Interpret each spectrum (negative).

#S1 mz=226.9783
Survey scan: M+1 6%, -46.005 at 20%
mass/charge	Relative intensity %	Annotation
68.9958	100	CF3-
112.9857	28	C2F3O2-
78.9591	12
136.9321	5
ID: Composition C4HF6O4-; not identified further. Eluted at 216 s. Collision energy 60.

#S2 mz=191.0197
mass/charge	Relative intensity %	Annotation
85.0296	100	C4H5O2-
87.0088	48	C3H3O3-
111.0088	41	C5H3O3-
93.0347	29
59.0139	16	C2H3O2-
127.0401	11
67.0190	11	C4H3O-
102.9489	9
69.0346	8
71.0138	8
57.0346	7	C3H5O-
109.0297	7
81.0345	6
83.0502	5
58.9589	5
111.0452	5
191.0200	4	C6H7O7- precursor
108.0216	3
171.0309	3
97.0296	2
129.0189	2	C5H5O4-
83.0137	2
ID: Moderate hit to Citric acid, O=C(O)CC(O)(CC(=O)O)C(=O)O; C6H8O7 as [M-H]-. The formula is firmer than the structure. Eluted at 205 s. Collision energy 60.

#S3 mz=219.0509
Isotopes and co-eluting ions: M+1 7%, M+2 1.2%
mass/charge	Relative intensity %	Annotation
93.0347	100	C6H5O-
67.0189	37	C4H3O-
173.0456	36	C7H9O5-
71.0139	24	C3H3O2-
126.1039	22
92.8955	22
111.0456	20	C6H7O2-
ID: Composition C8H11O7-; not identified further. Eluted at 214 s. Collision energy 60.

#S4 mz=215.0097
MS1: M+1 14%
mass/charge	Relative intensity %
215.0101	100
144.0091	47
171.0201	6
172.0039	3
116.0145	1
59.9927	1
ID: Ion C10H3N2O4-, likely [M-H]- of C10H4N2O4; structure open. Eluted at 220 s. Collision energy 60.
Ranked candidates for C10H4N2O4 [M-H]-: pyrrolo[3,4-f]isoindole-1,3,5,7-tetrone, O=c1[nH]c(=O)c2cc3c(=O)[nH]c(=O)c3cc12 0.49 | pyrrolo[3,4-e]isoindole-1,3,6,8-tetrone, O=c1[nH]c(=O)c2c1ccc1c(=O)[nH]c(=O)c12 0.11 | 3,5-diiminofuro[3,4-f][2]benzofuran-1,7-dione, N=c1oc(=O)c2cc3c(=O)oc(=N)c3cc12 0.04 | something else 0.36

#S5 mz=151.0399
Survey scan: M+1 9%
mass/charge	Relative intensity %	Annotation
123.0453	100	C7H7O2-
151.0402	94	C8H7O3- precursor
122.0374	53	C7H6O2-•
69.0345	10	C4H5O-
95.0501	8	C6H7O-
97.0297	7	C5H5O2-
108.0217	6
81.0346	5	C5H5O-
105.0346	5	C7H5O-
93.0347	4	C6H5O-
63.0703	2
95.0142	2
87.9365	2
78.0334	2
ID: Composition C8H7O3-; not identified further. Eluted at 223 s. Collision energy 60.

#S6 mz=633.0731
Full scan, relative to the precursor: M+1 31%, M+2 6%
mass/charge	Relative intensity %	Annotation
300.9992	100
275.0202	23	C13H7O7-
229.0142	12
145.0297	8	C9H5O2-
125.0244	7	C6H5O3-
173.0246	7
257.0095	6
283.9961	6
201.0200	5
421.0414	5	C18H13O12-
107.0142	5
169.0151	4	C7H5O5-
185.0245	4
163.0403	4
249.0406	4
147.0454	4
117.0348	4
299.9910	3
203.0355	3
133.0298	3
245.0097	3
161.0248	3
ID: Ion C27H21O18-, likely [M-H]- of C27H22O18; structure open. Eluted at 202 s. Collision energy 60.

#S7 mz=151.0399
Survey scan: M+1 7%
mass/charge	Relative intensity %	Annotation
123.0453	100	C7H7O2-
151.0402	90	C8H7O3- precursor
122.0376	42	C7H6O2-•
107.0502	11	C7H7O-
95.0504	10
93.0348	8	C6H5O-
108.0218	7
121.0295	5	C7H5O2-
92.0270	5
105.0347	4
139.0415	4
50.0401	3
54.8983	3
53.9136	3
ID: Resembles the [M-H]- spectrum of Phenylacetic acid (O=C(O)Cc1ccccc1, m/z 135.0452); the precursor differs by +O. So [M-H]- of C8H8O3. Probably an extra oxygen (hydroxylated or oxidized form); the site is not known. The formula is firmer than the structure. Eluted at 204 s. Collision energy 60.

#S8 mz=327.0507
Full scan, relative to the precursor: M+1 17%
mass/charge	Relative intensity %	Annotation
149.0246	100	C8H5O3-
177.0194	77	C9H5O4-
165.0195	46	C8H5O4-
161.0251	24	C9H5O3-
176.0115	23
109.0297	15	C6H5O2-
137.0247	14	C7H5O3-
121.0296	14	C7H5O2-
133.0298	13	C8H5O2-
148.0167	13
163.0041	12
135.0092	12
105.0348	11	C7H5O-
202.9993	10
205.0148	10
89.0397	9	C7H5-
93.0345	8	C6H5O-
218.0226	8
77.0397	8	C6H5-
95.0138	7	C5H3O2-
81.0346	6	C5H5O-
309.0404	6	C17H9O6-
ID: Composition C17H11O7-; not identified further. Eluted at 219 s. Collision energy 60.

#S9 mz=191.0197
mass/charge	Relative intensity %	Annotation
85.0296	100	C4H5O2-
87.0088	32	C3H3O3-
93.0346	31
111.0088	27	C5H3O3-
59.0139	16	C2H3O2- acetate or sugar cross-ring ion
71.0139	9	C3H3O2-
127.0403	9
102.9488	8
67.0190	6	C4H3O-
81.0347	6
109.0297	6
57.0344	5	C3H5O-
111.0452	5
69.0345	5	C4H5O-
58.9589	5
73.0294	5	C3H5O2-
83.0502	3
99.0453	3
191.0203	3	C6H7O7- precursor
171.0301	3
ID: C6H8O7, seen as [M-H]-; assigned to Citric acid, O=C(O)CC(O)(CC(=O)O)C(=O)O. Eluted at 214 s. Collision energy 60.
Ranked candidates for C6H8O7 [M-H]-: Citric acid, O=C(O)CC(O)(CC(=O)O)C(=O)O 0.92 | something else 0.08

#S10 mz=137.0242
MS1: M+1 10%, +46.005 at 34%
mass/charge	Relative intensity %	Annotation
137.0245	100	C7H5O3- precursor
93.0346	26	C6H5O-
108.0217	9	C6H4O2-•
109.0295	4	C6H5O2-
81.0346	4	C5H5O-
92.0267	2
65.0396	2	C5H5-
74.9907	2
124.8719	1
ID: Composition C7H5O3-; not identified further. Possibly formed in the source. Eluted at 217 s. Collision energy 60.

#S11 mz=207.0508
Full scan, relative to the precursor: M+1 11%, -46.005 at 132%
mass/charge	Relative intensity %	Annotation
59.0138	100	C2H3O2-
73.0296	84	C3H5O2-
75.0032	64
71.0139	62	C3H3O2-
161.0455	58	C6H9O5-
85.0295	48	C4H5O2-
118.9928	43
162.9822	30
ID: Composition C7H11O7-; not identified further. Eluted at 220 s. Collision energy 60.

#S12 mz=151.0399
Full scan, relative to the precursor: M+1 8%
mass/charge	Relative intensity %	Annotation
123.0453	100	C7H7O2-
151.0401	97	C8H7O3- precursor
122.0375	60	C7H6O2-•
108.0217	8
95.0504	4
139.9418	3
72.8826	3
58.0144	3
71.0136	3
ID: Composition C8H7O3-; not identified further. Eluted at 214 s. Collision energy 60.

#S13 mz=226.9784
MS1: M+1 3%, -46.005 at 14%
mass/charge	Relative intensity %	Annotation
68.9958	100	CF3-
112.9858	34	C2F3O2-
78.9590	9
136.9324	2
ID: Composition C4HF6O4-; not identified further. Likely class: Carboxylic acids and derivatives. Eluted at 207 s. Collision energy 60.

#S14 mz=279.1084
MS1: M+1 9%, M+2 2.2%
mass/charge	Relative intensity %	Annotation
59.0139	100	C2H3O2-
279.1089	48	C11H19O8- precursor
71.0139	36	C3H3O2-
99.0453	26	C5H7O2-
117.0561	24	C5H9O3-
89.0245	16	C3H5O3-
101.0245	14	C4H5O3-
119.0349	13	C4H7O4-
71.0501	12	C4H7O-
85.0296	7	C4H5O2-
113.0245	7	C5H5O3-
78.9591	4
140.8354	4
220.1169	3
151.8826	3
96.9676	3
57.0695	2
ID: Ion C11H19O8-, likely [M-H]- of C11H20O8; structure open. Eluted at 205 s. Collision energy 60.

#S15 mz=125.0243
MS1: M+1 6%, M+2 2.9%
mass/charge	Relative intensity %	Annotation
125.0245	100	C6H5O3- precursor
97.0295	11	C5H5O2-
69.0347	11	C4H5O-
78.9591	10
79.0188	7	C5H3O-
81.0345	7	C5H5O-
62.9642	4
107.0142	4
88.1072	2
ID: Composition C6H5O3-; not identified further. Likely class: Phenols. Eluted at 212 s. Collision energy 60.

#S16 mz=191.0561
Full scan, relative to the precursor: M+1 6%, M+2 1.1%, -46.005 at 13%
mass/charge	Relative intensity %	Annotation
191.0564	100	C7H11O6- precursor
85.0296	55	C4H5O2-
87.0088	20	C3H3O3-
93.0346	18	C6H5O-
111.0089	13
59.0139	9	C2H3O2- acetate or sugar cross-ring ion
127.0400	6	C6H7O3-
71.0141	4	C3H3O2-
67.0191	4	C4H3O-
102.9486	4
109.0295	3	C6H5O2-
57.0344	3	C3H5O-
73.0294	3	C3H5O2-
69.0344	3	C4H5O-
81.0345	3	C5H5O-
83.0502	3	C5H7O-
58.9588	2
173.0460	2	C7H9O5-
111.0453	2	C6H7O2-
99.0451	2	C5H7O2-
171.0297	1
129.0197	1
ID: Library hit: Quinic acid; C7H12O6; [M-H]-; C1(O)CC(O)(C(=O)O)CC(O)C1O. Eluted at 217 s. Collision energy 60.

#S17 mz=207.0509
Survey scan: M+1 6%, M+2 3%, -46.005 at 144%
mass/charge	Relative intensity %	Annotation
73.0295	100	C3H5O2-
161.0458	66	C6H9O5-
71.0139	60	C3H3O2-
75.0033	56
59.0140	49	C2H3O2-
118.9929	45
162.9832	33
85.0297	32	C4H5O2-
78.9590	26
130.9033	23
98.0684	21
75.0587	19
ID: Composition C7H11O7-; not identified further. Eluted at 210 s. Collision energy 60.

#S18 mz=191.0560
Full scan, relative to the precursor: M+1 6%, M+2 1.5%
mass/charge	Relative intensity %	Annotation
191.0564	100	C7H11O6- precursor
85.0296	57	C4H5O2-
87.0088	23	C3H3O3-
111.0088	21
93.0346	17	C6H5O-
59.0139	9	C2H3O2- acetate or sugar cross-ring ion
102.9489	6
127.0406	5	C6H7O3-
67.0190	5	C4H3O-
71.0139	4	C3H3O2-
109.0297	4	C6H5O2-
111.0450	4	C6H7O2-
57.0344	3	C3H5O-
58.9588	3
83.0503	3	C5H7O-
81.0345	3	C5H5O-
73.0294	3	C3H5O2-
69.0344	2	C4H5O-
99.0452	2	C5H7O2-
173.0462	2	C7H9O5-
171.0298	2
99.0083	1
ID: Neutral formula C7H12O6 ([M-H]-); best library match Quinic acid, SMILES O=C(O)C1(O)CC(O)C(O)C(O)C1. Eluted at 208 s. Collision energy 60.

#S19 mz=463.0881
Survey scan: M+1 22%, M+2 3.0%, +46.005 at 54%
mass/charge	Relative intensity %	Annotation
135.0301	100	C4H7O5-
149.0247	99	C8H5O3-
75.0089	91	C2H3O3-
165.0196	67	C8H5O4-
177.0196	64	C9H5O4-
161.0247	26	C9H5O3-
109.0295	23	C6H5O2-
137.0249	22	C7H5O3-
163.0040	17
121.0297	16	C7H5O2-
176.0119	15
151.0403	15	C8H7O3-
327.0507	14	C17H11O7-
123.0456	14	C7H7O2-
72.9935	13	C2HO3-
133.0302	13	C8H5O2-
93.0344	12	C6H5O-
398.1402	10
59.0139	10	C2H3O2-
441.0941	10
148.0172	10
205.0157	9
ID: Ion C21H19O12-, likely [M-H]- of C21H20O12; structure open. Eluted at 217 s. Collision energy 60.

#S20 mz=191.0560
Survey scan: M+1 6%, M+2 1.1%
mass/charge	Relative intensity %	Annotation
191.0563	100	C7H11O6- precursor
85.0296	59	C4H5O2-
87.0088	24	C3H3O3-
93.0346	20	C6H5O-
111.0088	19
59.0139	8	C2H3O2- acetate or sugar cross-ring ion
67.0190	6	C4H3O-
127.0404	6	C6H7O3-
102.9489	4
71.0140	4	C3H3O2-
81.0347	4	C5H5O-
109.0295	4	C6H5O2-
57.0346	4	C3H5O-
73.0294	3	C3H5O2-
111.0451	3	C6H7O2-
69.0346	3	C4H5O-
83.0502	2	C5H7O-
58.9588	2
173.0455	2	C7H9O5-
171.0304	2
99.0451	2	C5H7O2-
ID: Level 2: Quinic acid | C7H12O6 | [M-H]- | O=C(O)C1(O)CC(O)C(O)C(O)C1. Eluted at 199 s. Collision energy 60.

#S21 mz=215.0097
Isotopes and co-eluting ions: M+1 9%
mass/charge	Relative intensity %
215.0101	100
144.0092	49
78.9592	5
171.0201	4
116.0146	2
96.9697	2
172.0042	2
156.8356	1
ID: Ion C10H3N2O4-, likely [M-H]- of C10H4N2O4; structure open. Eluted at 203 s. Collision energy 60.
Ranked candidates for C10H4N2O4 [M-H]-: pyrrolo[3,4-f]isoindole-1,3,5,7-tetrone, O=c1[nH]c(=O)c2cc3c(=O)[nH]c(=O)c3cc12 0.49 | pyrrolo[3,4-e]isoindole-1,3,6,8-tetrone, O=c1[nH]c(=O)c2c1ccc1c(=O)[nH]c(=O)c12 0.11 | 3,5-diiminofuro[3,4-f][2]benzofuran-1,7-dione, N=c1oc(=O)c2cc3c(=O)oc(=N)c3cc12 0.04 | something else 0.36

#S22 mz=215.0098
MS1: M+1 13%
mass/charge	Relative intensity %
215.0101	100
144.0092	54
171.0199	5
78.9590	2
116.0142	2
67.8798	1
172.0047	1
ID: Ion C10H3N2O4-, likely [M-H]- of C10H4N2O4; structure open. Eluted at 212 s. Collision energy 60.
Ranked candidates for C10H4N2O4 [M-H]-: pyrrolo[3,4-f]isoindole-1,3,5,7-tetrone, O=c1[nH]c(=O)c2cc3c(=O)[nH]c(=O)c3cc12 0.49 | pyrrolo[3,4-e]isoindole-1,3,6,8-tetrone, O=c1[nH]c(=O)c2c1ccc1c(=O)[nH]c(=O)c12 0.11 | 3,5-diiminofuro[3,4-f][2]benzofuran-1,7-dione, N=c1oc(=O)c2cc3c(=O)oc(=N)c3cc12 0.04 | something else 0.36

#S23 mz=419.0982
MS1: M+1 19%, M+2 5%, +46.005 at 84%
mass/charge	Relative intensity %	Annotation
123.0452	100	C7H7O2-
137.0244	99	C7H5O3-
109.0297	92	C6H5O2-
149.0248	68	C8H5O3-
177.0187	56	C9H5O4-
125.0246	54	C6H5O3-
121.0294	54	C7H5O2-
83.0140	54	C4H3O2-
289.0719	49	C15H13O6-
181.0504	36	C9H9O4-
68.9958	32
151.0408	32	C8H7O3-
359.0805	32
329.0692	31
163.0403	30	C9H7O3-
93.0348	28	C6H5O-
81.0346	27	C5H5O-
97.0298	27	C5H5O2-
182.9879	25
69.0349	23	C4H5O-
87.1185	21
66.0128	19
ID: Composition C20H19O10-; not identified further. Eluted at 217 s. Collision energy 60.

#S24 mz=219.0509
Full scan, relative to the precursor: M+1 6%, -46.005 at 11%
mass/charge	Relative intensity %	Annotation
93.0346	100	C6H5O-
173.0466	39	C7H9O5-
97.0296	39	C5H5O2-
125.0248	30	C6H5O3-
67.0189	30	C4H3O-
81.0347	28	C5H5O-
83.0138	25	C4H3O2-
159.0306	24	C6H7O5-
219.0512	22	C8H11O7- precursor
203.1371	20
69.0346	18	C4H5O-
77.9329	14
59.0137	13	C2H3O2-
ID: Composition C8H11O7-; not identified further. Eluted at 205 s. Collision energy 60.

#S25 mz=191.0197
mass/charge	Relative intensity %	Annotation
85.0296	100	C4H5O2-
87.0089	45	C3H3O3-
111.0089	39	C5H3O3-
93.0347	32
59.0139	16	C2H3O2-
127.0400	10
109.0296	9
67.0190	8	C4H3O-
71.0139	7
57.0344	6	C3H5O-
81.0346	6
83.0502	6
102.9488	6
111.0452	6
73.0294	6
69.0346	5
191.0202	5	C6H7O7- precursor
129.0194	4	C5H5O4-
99.0451	4
58.9588	3
171.0296	3
173.0461	3
ID: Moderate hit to Citric acid, O=C(O)CC(O)(CC(=O)O)C(=O)O; C6H8O7 as [M-H]-. The formula is firmer than the structure. Eluted at 223 s. Collision energy 60.

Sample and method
Source: Quercus ilex
Mass spectrometer: Thermo Q Exactive Orbitrap
Preparation in this study: Freeze-dried leaf powder extracted with cold 80% ethanol, sonicated, dried and reconstituted in 50% methanol; UHPLC BEH C18 with water/methanol 0.1% formic acid gradient, Q Exactive Orbitrap, positive and negative modes.
Time: day 12
Treatment: control (watered, not inoculated)
Material: leaf
Method: negative mode
This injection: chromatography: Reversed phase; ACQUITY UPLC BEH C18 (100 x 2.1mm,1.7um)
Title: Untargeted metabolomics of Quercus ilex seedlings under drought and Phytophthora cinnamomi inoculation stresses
